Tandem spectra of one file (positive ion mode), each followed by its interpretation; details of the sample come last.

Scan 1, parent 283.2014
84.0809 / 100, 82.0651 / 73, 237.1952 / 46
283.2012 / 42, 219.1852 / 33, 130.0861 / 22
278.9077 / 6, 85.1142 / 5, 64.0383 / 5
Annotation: The ion is C15H27N2O3+. Class: Carboxylic acids and derivatives. Confidence 0.96. Observed at 2.6 min.
Peak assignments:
  283.2012 C15H27N2O3+ precursor
  237.1952 C14H25N2O+ (loss of CH2O2)
  219.1852 C14H23N2+ (loss of CH2O2 + H2O)
  130.0861 C6H12NO2+
  84.0809 C5H10N+
  82.0651 C5H8N+
  64.0383 CH6NO2+

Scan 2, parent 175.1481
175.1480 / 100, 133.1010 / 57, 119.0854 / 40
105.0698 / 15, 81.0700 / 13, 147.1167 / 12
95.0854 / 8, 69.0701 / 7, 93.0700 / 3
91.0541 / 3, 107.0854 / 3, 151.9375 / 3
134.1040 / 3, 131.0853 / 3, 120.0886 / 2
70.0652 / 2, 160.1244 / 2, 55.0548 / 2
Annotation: The ion is C13H19+. Confidence 1.00. Observed at 2.6 min.
Chance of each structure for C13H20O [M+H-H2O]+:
  2,5,5-trimethyl-1,3,6,7-tetrahydronaphthalen-2-ol, CC1(O)CC=C2C(=CCCC2(C)C)C1, p=0.12
  CC1=CC2=CC(O)CC(C)(C)C2CC1 (in silico), p=0.03
  none of these, p=0.85
Peak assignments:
  175.1480 C13H19+ precursor
  147.1167 C11H15+ (loss of C2H4)
  133.1010 C10H13+ (loss of C3H6)
  131.0853 C10H11+ (loss of C3H8)
  119.0854 C9H11+ (loss of C4H8)
  107.0854 C8H11+ (loss of C5H8)
  105.0698 C8H9+ (loss of C5H10)
  95.0854 C7H11+ (loss of C6H8)
  93.0700 C7H9+ (loss of C6H10)
  91.0541 C7H7+ (loss of C6H12)
  81.0700 C6H9+ (loss of C7H10)
  69.0701 C5H9+

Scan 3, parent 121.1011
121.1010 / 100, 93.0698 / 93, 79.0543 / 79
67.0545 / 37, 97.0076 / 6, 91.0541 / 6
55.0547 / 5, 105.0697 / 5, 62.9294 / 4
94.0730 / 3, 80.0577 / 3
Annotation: The ion is C9H13+. Confidence 1.00. Observed at 2.7 min.
Peak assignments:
  121.1010 C9H13+ precursor
  105.0697 C8H9+ (loss of CH4)
  93.0698 C7H9+ (loss of C2H4)
  91.0541 C7H7+ (loss of C2H6)
  79.0543 C6H7+ (loss of C3H6)
  67.0545 C5H7+ (loss of C4H6)
  55.0547 C4H7+ (loss of C5H6)

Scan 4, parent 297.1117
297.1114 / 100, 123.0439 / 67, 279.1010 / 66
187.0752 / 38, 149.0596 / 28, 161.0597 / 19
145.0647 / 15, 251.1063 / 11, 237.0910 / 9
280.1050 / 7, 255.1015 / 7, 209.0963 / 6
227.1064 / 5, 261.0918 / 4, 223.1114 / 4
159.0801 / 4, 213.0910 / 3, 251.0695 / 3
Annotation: The ion is C18H17O4+. Confidence 1.00. Observed at 2.7 min.
Peak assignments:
  297.1114 C18H17O4+ precursor
  279.1010 C18H15O3+ (loss of H2O)
  261.0918 C18H13O2+ (loss of 2 H2O)
  255.1015 C16H15O3+ (loss of C2H2O)
  251.1063 C17H15O2+ (loss of CH2O2)
  251.0695 C16H11O3+ (loss of C2H6O)
  237.0910 C16H13O2+ (loss of C2H4O2)
  227.1064 C15H15O2+ (loss of C3H2O2)
  223.1114 C16H15O+ (loss of C2H2O3)
  213.0910 C14H13O2+ (loss of C4H4O2)
  209.0963 C15H13O+ (loss of C3H4O3)
  187.0752 C12H11O2+
  161.0597 C10H9O2+
  159.0801 C11H11O+
  149.0596 C9H9O2+
  145.0647 C10H9O+
  123.0439 C7H7O2+

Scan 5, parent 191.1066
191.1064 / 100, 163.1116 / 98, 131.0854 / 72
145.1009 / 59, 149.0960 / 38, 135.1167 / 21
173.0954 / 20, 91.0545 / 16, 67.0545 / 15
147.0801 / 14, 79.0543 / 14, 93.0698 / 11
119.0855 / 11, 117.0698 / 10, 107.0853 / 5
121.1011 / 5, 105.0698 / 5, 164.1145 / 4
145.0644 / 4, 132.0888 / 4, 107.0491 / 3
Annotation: The ion is C12H15O2+. Confidence 1.00. Observed at 2.7 min.
Peak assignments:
  191.1064 C12H15O2+ precursor
  173.0954 C12H13O+ (loss of H2O)
  163.1116 C11H15O+ (loss of CO)
  149.0960 C10H13O+ (loss of C2H2O)
  147.0801 C10H11O+ (loss of C2H4O)
  145.1009 C11H13+ (loss of CH2O2)
  135.1167 C10H15+ (loss of C2O2)
  131.0854 C10H11+ (loss of C2H4O2)
  121.1011 C9H13+ (loss of C3H2O2)
  119.0855 C9H11+ (loss of C3H4O2)
  117.0698 C9H9+ (loss of C3H6O2)
  107.0853 C8H11+ (loss of C4H4O2)
  105.0698 C8H9+ (loss of C4H6O2)
  93.0698 C7H9+ (loss of C5H6O2)
  91.0545 C7H7+
  79.0543 C6H7+
  67.0545 C5H7+

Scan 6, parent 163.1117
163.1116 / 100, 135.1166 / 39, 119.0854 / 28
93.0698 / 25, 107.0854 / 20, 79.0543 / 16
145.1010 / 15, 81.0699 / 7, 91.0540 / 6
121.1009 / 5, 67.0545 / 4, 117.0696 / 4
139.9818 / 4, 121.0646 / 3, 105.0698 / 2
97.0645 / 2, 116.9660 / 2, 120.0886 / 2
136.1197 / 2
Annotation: The ion is C11H15O+. Confidence 1.00. Observed at 2.7 min.
Peak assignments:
  163.1116 C11H15O+ precursor
  145.1010 C11H13+ (loss of H2O)
  135.1166 C10H15+ (loss of CO)
  121.1009 C9H13+ (loss of C2H2O)
  121.0646 C8H9O+ (loss of C3H6)
  119.0854 C9H11+ (loss of C2H4O)
  117.0696 C9H9+ (loss of C2H6O)
  107.0854 C8H11+ (loss of C3H4O)
  105.0698 C8H9+ (loss of C3H6O)
  97.0645 C6H9O+ (loss of C5H6)
  93.0698 C7H9+ (loss of C4H6O)
  91.0540 C7H7+ (loss of C4H8O)
  81.0699 C6H9+ (loss of C5H6O)
  79.0543 C6H7+ (loss of C5H8O)
  67.0545 C5H7+ (loss of C6H8O)

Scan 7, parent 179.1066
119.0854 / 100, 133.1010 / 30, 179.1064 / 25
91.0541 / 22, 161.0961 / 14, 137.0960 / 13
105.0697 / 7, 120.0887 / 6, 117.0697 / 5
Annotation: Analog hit: 3-hydroxy-4,6-nonadienoic acid | CCC=CC=CC(O)CC(=O)O | [M+H-H2O]+ | delta +26.0157 | +C2H2. (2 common, 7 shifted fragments) Ion formula C11H15O2+. Suggests C2H2 more (two carbons and a double bond). The formula is firmer than the structure. Observed at 2.7 min.
Peak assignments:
  179.1064 C11H15O2+ precursor
  161.0961 C11H13O+ (loss of H2O)
  137.0960 C9H13O+ (loss of C2H2O)
  133.1010 C10H13+ (loss of CH2O2)
  119.0854 C9H11+ (loss of C2H4O2)
  117.0697 C9H9+ (loss of C2H6O2)
  105.0697 C8H9+ (loss of C3H6O2)
  91.0541 C7H7+ (loss of C4H8O2)

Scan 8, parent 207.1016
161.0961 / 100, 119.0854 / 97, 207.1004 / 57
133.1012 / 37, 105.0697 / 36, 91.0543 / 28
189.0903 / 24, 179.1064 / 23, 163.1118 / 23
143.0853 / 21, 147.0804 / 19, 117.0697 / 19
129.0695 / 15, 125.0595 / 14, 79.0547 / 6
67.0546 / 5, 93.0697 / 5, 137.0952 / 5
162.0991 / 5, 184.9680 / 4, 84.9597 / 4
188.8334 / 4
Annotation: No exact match. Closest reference: 2-Methyl-3-methoxy-4-phenylbutyric acid, COC(Cc1ccccc1)C(C)C(=O)O ([M+H]+ 209.1172), shifted by -2.0157 (-H2). 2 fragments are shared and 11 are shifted. That gives C12H14O3 ([M+H]+). The link is tentative. Observed at 2.7 min.
Peak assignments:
  207.1004 C12H15O3+ precursor
  189.0903 C12H13O2+ (loss of H2O)
  179.1064 C11H15O2+ (loss of CO)
  163.1118 C11H15O+ (loss of CO2)
  161.0961 C11H13O+ (loss of CH2O2)
  147.0804 C10H11O+ (loss of C2H4O2)
  143.0853 C11H11+ (loss of CH2O2 + H2O)
  133.1012 C10H13+ (loss of C2H2O3)
  129.0695 C10H9+ (loss of C2H6O3)
  119.0854 C9H11+ (loss of C3H4O3)
  117.0697 C9H9+ (loss of C3H6O3)
  105.0697 C8H9+
  93.0697 C7H9+
  91.0543 C7H7+
  79.0547 C6H7+
  67.0546 C5H7+

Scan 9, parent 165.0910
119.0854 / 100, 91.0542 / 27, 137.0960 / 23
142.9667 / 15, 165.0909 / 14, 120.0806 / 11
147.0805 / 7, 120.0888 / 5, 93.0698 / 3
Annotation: Formula only (level 4): ion C10H13O2+; adduct uncertain. Observed at 2.7 min.
Peak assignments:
  165.0909 C10H13O2+ precursor
  147.0805 C10H11O+ (loss of H2O)
  137.0960 C9H13O+ (loss of CO)
  119.0854 C9H11+ (loss of CH2O2)
  91.0542 C7H7+ (loss of C3H6O2)

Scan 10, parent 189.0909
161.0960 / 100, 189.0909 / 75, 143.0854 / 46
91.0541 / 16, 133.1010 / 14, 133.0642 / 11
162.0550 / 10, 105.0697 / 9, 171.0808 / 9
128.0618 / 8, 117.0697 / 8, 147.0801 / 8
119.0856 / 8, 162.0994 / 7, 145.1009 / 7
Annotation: The ion is C12H13O2+. Confidence 1.00. Observed at 2.7 min.
Peak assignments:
  189.0909 C12H13O2+ precursor
  171.0808 C12H11O+ (loss of H2O)
  161.0960 C11H13O+ (loss of CO)
  147.0801 C10H11O+ (loss of C2H2O)
  145.1009 C11H13+ (loss of CO2)
  143.0854 C11H11+ (loss of CH2O2)
  133.1010 C10H13+ (loss of C2O2)
  133.0642 C9H9O+ (loss of C3H4O)
  119.0856 C9H11+ (loss of C3H2O2)
  117.0697 C9H9+ (loss of C3H4O2)
  105.0697 C8H9+ (loss of C4H4O2)
  91.0541 C7H7+ (loss of C5H6O2)

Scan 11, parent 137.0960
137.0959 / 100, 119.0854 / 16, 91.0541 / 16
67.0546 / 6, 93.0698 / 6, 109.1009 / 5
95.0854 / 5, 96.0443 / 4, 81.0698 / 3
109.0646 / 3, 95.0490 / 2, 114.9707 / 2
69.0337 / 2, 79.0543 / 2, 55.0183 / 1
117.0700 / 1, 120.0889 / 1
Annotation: The ion is C9H13O+. Confidence 1.00. Observed at 2.8 min.
Peak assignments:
  137.0959 C9H13O+ precursor
  119.0854 C9H11+ (loss of H2O)
  109.1009 C8H13+ (loss of CO)
  109.0646 C7H9O+ (loss of C2H4)
  95.0854 C7H11+ (loss of C2H2O)
  95.0490 C6H7O+ (loss of C3H6)
  93.0698 C7H9+ (loss of C2H4O)
  91.0541 C7H7+ (loss of C2H6O)
  81.0698 C6H9+ (loss of C3H4O)
  79.0543 C6H7+ (loss of C3H6O)
  69.0337 C4H5O+ (loss of C5H8)
  67.0546 C5H7+ (loss of C4H6O)
  55.0183 C3H3O+ (loss of C6H10)

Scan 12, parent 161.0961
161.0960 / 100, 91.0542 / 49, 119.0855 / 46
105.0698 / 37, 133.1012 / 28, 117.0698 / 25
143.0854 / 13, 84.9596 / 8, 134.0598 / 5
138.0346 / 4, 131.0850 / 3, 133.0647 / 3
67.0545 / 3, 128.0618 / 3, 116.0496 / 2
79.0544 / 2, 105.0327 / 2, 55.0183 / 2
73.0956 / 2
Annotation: The ion is C11H13O+. Confidence 1.00. Observed at 2.8 min.
Peak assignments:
  161.0960 C11H13O+ precursor
  143.0854 C11H11+ (loss of H2O)
  133.1012 C10H13+ (loss of CO)
  133.0647 C9H9O+ (loss of C2H4)
  131.0850 C10H11+ (loss of CH2O)
  119.0855 C9H11+ (loss of C2H2O)
  117.0698 C9H9+ (loss of C2H4O)
  105.0698 C8H9+ (loss of C3H4O)
  105.0327 C7H5O+ (loss of C4H8)
  91.0542 C7H7+ (loss of C4H6O)
  79.0544 C6H7+ (loss of C5H6O)
  67.0545 C5H7+ (loss of C6H6O)

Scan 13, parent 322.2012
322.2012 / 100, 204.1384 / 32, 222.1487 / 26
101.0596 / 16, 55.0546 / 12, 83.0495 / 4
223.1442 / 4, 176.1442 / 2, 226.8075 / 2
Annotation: The ion is C18H28NO4+. Confidence 1.00. Observed at 2.8 min.
Peak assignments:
  322.2012 C18H28NO4+ precursor
  222.1487 C13H20NO2+
  204.1384 C13H18NO+
  176.1442 C12H18N+
  101.0596 C5H9O2+
  83.0495 C5H7O+
  55.0546 C4H7+

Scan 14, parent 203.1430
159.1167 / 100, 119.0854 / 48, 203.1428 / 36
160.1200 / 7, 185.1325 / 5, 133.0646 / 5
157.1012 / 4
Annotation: The ion is C14H19O+. May be an in-source fragment. Confidence 0.99. Observed at 3.0 min.
Peak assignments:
  203.1428 C14H19O+ precursor
  185.1325 C14H17+ (loss of H2O)
  159.1167 C12H15+ (loss of C2H4O)
  157.1012 C12H13+ (loss of C2H6O)
  133.0646 C9H9O+ (loss of C5H10)
  119.0854 C9H11+ (loss of C5H8O)

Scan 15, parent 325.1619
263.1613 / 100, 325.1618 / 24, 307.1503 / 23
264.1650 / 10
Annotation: Likely formula C15H26O6 ([M+Na]+, ion C15H26NaO6+). Confidence 0.99. Observed at 3.0 min.
Peak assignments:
  325.1618 C15H26NaO6+ precursor
  307.1503 C15H24NaO5+ (loss of H2O)
  263.1613 C14H24NaO3+ (loss of CH2O3)

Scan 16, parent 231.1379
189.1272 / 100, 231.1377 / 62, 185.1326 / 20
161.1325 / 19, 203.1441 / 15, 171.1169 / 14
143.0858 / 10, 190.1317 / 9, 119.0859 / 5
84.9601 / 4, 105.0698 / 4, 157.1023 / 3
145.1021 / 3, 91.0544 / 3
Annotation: The ion is C15H19O2+. Confidence 1.00. Observed at 3.0 min.
Peak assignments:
  231.1377 C15H19O2+ precursor
  189.1272 C13H17O+ (loss of C2H2O)
  185.1326 C14H17+ (loss of CH2O2)
  171.1169 C13H15+ (loss of C2H4O2)
  161.1325 C12H17+ (loss of C3H2O2)
  143.0858 C11H11+ (loss of C4H8O2)
  119.0859 C9H11+

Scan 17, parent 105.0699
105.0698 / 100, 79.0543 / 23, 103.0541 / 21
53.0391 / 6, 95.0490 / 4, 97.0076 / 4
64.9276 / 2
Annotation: The ion is C8H9+. Confidence 1.00. Observed at 3.0 min.
Peak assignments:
  105.0698 C8H9+ precursor
  79.0543 C6H7+ (loss of C2H2)
  53.0391 C4H5+ (loss of C4H4)

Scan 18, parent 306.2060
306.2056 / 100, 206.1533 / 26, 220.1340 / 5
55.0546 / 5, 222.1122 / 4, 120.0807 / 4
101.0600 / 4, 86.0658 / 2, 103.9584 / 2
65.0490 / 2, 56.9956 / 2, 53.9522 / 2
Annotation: The ion is C18H28NO3+. Confidence 0.97. Observed at 3.0 min.
Peak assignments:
  306.2056 C18H28NO3+ precursor
  222.1122 C12H16NO3+ (loss of C6H12)
  220.1340 C13H18NO2+ (loss of C5H10O)
  206.1533 C13H20NO+
  120.0807 C8H10N+
  101.0600 C5H9O2+
  55.0546 C4H7+

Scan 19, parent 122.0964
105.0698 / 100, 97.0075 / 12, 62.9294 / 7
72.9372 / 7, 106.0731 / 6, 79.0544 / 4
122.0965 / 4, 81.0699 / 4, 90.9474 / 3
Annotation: The ion is C8H12N+. Class: Benzene and substituted derivatives. Confidence 1.00. Observed at 3.0 min.
Peak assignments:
  122.0965 C8H12N+ precursor
  105.0698 C8H9+ (loss of NH3)
  79.0544 C6H7+ (loss of C2H5N)

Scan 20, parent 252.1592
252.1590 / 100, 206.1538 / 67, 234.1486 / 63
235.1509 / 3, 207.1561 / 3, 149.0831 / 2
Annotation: Likely formula C14H21NO3 ([M+H]+, ion C14H22NO3+). Confidence 0.93. Observed at 3.0 min.
Chance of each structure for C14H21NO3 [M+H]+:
  CC(C)CC(NCCc1ccc(O)cc1)C(=O)O, p=0.10
  8-(5-hydroxy-6-methyl-2-pyridinyl)octanoic acid, Cc1nc(CCCCCCCC(=O)O)ccc1O, p=0.06
  2-[(2-hydroxy-2-phenylethyl)amino]-4-methylpentanoic acid, CC(C)CC(NCC(O)c1ccccc1)C(=O)O, p=0.05
  none of these, p=0.79
Peak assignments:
  252.1590 C14H22NO3+ precursor
  234.1486 C14H20NO2+ (loss of H2O)
  206.1538 C13H20NO+ (loss of CH2O2)

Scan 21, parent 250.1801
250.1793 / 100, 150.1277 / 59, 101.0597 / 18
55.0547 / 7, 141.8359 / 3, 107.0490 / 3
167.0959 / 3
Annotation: The ion is C15H24NO2+. Confidence 1.00. Observed at 3.1 min.
Peak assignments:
  250.1793 C15H24NO2+ precursor
  150.1277 C10H16N+
  107.0490 C7H7O+
  101.0597 C5H9O2+
  55.0547 C4H7+

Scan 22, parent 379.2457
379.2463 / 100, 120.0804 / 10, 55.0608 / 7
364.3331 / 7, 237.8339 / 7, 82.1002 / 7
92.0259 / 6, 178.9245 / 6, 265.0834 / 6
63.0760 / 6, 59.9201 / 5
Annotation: Not annotated. Observed at 3.1 min.

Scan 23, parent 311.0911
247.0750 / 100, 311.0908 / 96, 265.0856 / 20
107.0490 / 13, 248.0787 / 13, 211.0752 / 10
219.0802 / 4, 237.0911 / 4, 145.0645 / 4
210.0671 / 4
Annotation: The ion is C18H15O5+. Confidence 1.00. Observed at 3.2 min.
Peak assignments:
  311.0908 C18H15O5+ precursor
  265.0856 C17H13O3+ (loss of CH2O2)
  247.0750 C17H11O2+ (loss of CH2O2 + H2O)
  237.0911 C16H13O2+ (loss of C2H2O3)
  219.0802 C16H11O+ (loss of C2H4O4)
  211.0752 C14H11O2+
  107.0490 C7H7O+

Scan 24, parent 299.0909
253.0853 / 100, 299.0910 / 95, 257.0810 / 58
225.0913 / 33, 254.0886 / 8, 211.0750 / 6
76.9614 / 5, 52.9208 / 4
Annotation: The ion is C17H15O5+. Confidence 1.00. Observed at 3.2 min.
Peak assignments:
  299.0910 C17H15O5+ precursor
  257.0810 C15H13O4+ (loss of C2H2O)
  253.0853 C16H13O3+ (loss of CH2O2)
  225.0913 C15H13O2+ (loss of C2H2O3)
  211.0750 C14H11O2+ (loss of C3H4O3)

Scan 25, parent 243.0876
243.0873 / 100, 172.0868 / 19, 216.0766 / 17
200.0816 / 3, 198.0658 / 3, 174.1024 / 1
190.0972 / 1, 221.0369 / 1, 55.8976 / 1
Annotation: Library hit: lumichrome; C12H10N4O2; [M+H]+; Cc1cc2nc3[nH]c(=O)[nH]c(=O)c3nc2cc1C. Observed at 3.2 min.
Peak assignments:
  243.0873 C12H11N4O2+ precursor
  216.0766 C11H10N3O2+ (loss of HCN)
  200.0816 C11H10N3O+ (loss of HNCO)
  198.0658 C11H8N3O+ (loss of CH3NO)
  172.0868 C10H10N3+ (loss of C2HNO2)

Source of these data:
Species: Rattus
Instrument: Q Exactive
Preparation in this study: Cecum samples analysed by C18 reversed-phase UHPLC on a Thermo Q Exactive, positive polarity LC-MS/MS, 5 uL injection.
Material: cecum
Method: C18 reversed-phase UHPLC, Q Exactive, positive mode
Data set: SEED - Rat Cecum
Accession: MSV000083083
